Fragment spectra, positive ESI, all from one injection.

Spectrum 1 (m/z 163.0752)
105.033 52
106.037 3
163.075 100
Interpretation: Ion formula C10H11O2+; adduct and structure open. (p = 1.00). RT 377 s.
Ranked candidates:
Allyl benzoate, C=CCOC(=O)c1ccccc1 as [M+H]+ 0.24
Benzoylacetone, CC(=O)CC(=O)c1ccccc1 as [M+H]+ 0.11
3-hydroxypropyl benzoate, O=C(OCCCO)c1ccccc1 as [M+H-H2O]+ 0.06
none of these 0.59
Assigned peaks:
163.075 C10H11O2+ precursor
105.033 C7H5O+

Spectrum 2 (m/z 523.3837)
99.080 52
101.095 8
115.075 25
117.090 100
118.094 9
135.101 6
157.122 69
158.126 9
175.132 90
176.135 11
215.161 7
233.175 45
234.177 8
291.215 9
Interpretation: C27H55O9+; most likely C27H54O9 as [M+H]+. No structure assigned. Class: Organooxygen compounds. (p = 0.87). RT 486 s.
Assigned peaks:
291.215 C15H31O5+
233.175 C12H25O4+
175.132 C9H19O3+
157.122 C9H17O2+
135.101 C6H15O3+
117.090 C6H13O2+
115.075 C6H11O2+
101.095 C6H13O+
99.080 C6H11O+

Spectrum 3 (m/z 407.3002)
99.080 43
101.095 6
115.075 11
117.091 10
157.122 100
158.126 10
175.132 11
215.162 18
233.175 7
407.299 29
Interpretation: C21H43O7+; most likely C21H42O7 as [M+H]+. No structure assigned. Class: Organooxygen compounds. (p = 0.91). RT 308 s.
Ranked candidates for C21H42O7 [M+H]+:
C=CCOCC(C)OCC(C)OCC(C)OCC(C)OCC(C)OCC(C)O 0.45
none of these 0.55
Assigned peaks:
407.299 C21H43O7+ precursor
233.175 C12H25O4+
215.162 C12H23O3+
175.132 C9H19O3+
157.122 C9H17O2+
117.091 C6H13O2+
115.075 C6H11O2+
101.095 C6H13O+
99.080 C6H11O+

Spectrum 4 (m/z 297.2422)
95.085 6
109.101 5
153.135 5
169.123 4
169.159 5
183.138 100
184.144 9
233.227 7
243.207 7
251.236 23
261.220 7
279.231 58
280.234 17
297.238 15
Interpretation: Ion formula C18H33O3+; adduct and structure open. (p = 1.00). RT 398 s.
Assigned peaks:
279.231 C18H31O2+
261.220 C18H29O+
251.236 C17H31O+
233.227 C17H29+
183.138 C11H19O2+
169.159 C11H21O+
169.123 C10H17O2+
109.101 C8H13+
95.085 C7H11+

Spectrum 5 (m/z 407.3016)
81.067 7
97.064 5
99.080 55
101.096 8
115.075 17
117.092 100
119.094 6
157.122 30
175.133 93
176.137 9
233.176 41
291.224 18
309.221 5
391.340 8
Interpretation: Ion formula C21H43O7+; adduct and structure open. Class: Organooxygen compounds. (p = 0.99). RT 435 s.
Ranked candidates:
PPG (7), CC(O)COC(C)COC(C)COC(C)COC(C)COC(C)COC(C)CO as [M+H-H2O]+ 0.07
C=CCOCC(C)OCC(C)OCC(C)OCC(C)OCC(C)OCC(C)O as [M+H]+ 0.03
none of these 0.90
Assigned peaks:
233.176 C12H25O4+
175.133 C9H19O3+
157.122 C9H17O2+
117.092 C6H13O2+
115.075 C6H11O2+
101.096 C6H13O+
99.080 C6H11O+
97.064 C6H9O+

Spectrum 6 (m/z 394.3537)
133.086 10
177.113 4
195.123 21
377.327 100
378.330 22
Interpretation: C21H48NO5+; most likely C21H44O5 as [M+NH4]+. No structure assigned. Class: Organooxygen compounds. (p = 0.91). RT 435 s.
Ranked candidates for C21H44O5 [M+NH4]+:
2-[2-[2-(2-tridecoxyethoxy)ethoxy]ethoxy]ethanol, CCCCCCCCCCCCCOCCOCCOCCOCCO 0.26
2-[2-[2-[2-(11-methyldodecoxy)ethoxy]ethoxy]ethoxy]ethanol, CC(C)CCCCCCCCCCOCCOCCOCCOCCO 0.03
none of these 0.71
Assigned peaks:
377.327 C21H45O5+
195.123 C8H19O5+

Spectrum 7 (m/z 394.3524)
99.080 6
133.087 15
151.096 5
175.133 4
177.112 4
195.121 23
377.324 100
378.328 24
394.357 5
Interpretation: C21H48NO5+; most likely C21H44O5 as [M+NH4]+. No structure assigned. Class: Organooxygen compounds. (p = 0.95). RT 421 s.
Ranked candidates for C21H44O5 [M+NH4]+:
2-[2-[2-(2-tridecoxyethoxy)ethoxy]ethoxy]ethanol, CCCCCCCCCCCCCOCCOCCOCCOCCO 0.24
2-[2-[2-[2-(11-methyldodecoxy)ethoxy]ethoxy]ethoxy]ethanol, CC(C)CCCCCCCCCCOCCOCCOCCOCCO 0.10
CCCCCCCCCC(C)CCOCCOCCOCCOCCO (in silico) 0.03
none of these 0.63
Assigned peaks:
377.324 C21H45O5+
175.133 C9H19O3+
151.096 C6H15O4+
99.080 C6H11O+

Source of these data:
Source given for the study: Homo sapiens
Instrument: maXis
Preparation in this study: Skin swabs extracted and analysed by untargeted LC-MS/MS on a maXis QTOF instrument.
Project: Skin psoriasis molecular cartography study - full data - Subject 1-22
Keywords: Skin, Psoriasis
Repository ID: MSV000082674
